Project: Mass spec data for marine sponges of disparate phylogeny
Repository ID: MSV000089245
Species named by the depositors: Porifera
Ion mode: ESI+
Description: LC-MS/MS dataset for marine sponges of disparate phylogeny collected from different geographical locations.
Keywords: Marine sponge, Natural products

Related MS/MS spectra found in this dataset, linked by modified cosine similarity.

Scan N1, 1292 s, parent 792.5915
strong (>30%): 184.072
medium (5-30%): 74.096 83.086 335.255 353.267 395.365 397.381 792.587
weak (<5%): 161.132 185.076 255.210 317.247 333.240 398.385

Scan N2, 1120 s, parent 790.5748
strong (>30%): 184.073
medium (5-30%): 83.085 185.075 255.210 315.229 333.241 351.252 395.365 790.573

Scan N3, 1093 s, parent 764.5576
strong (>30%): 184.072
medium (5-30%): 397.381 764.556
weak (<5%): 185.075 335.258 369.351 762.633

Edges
N3 to N1: +28.034, +C2H4
N2 to N1: +2.017, +H2

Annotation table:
N3: Assigned ions: 397.381 C29H49+, 184.072 C5H15NO4P+. [M+H]+ of PC O-36:6, C44H78NO7P (rule-based lipid annotation).
N1: Lipid: PC O-38:6 (C46H82NO7P, [M+H]+).
N2: Level 3: PC O-38:7 | C46H80NO7P | [M+H]+.
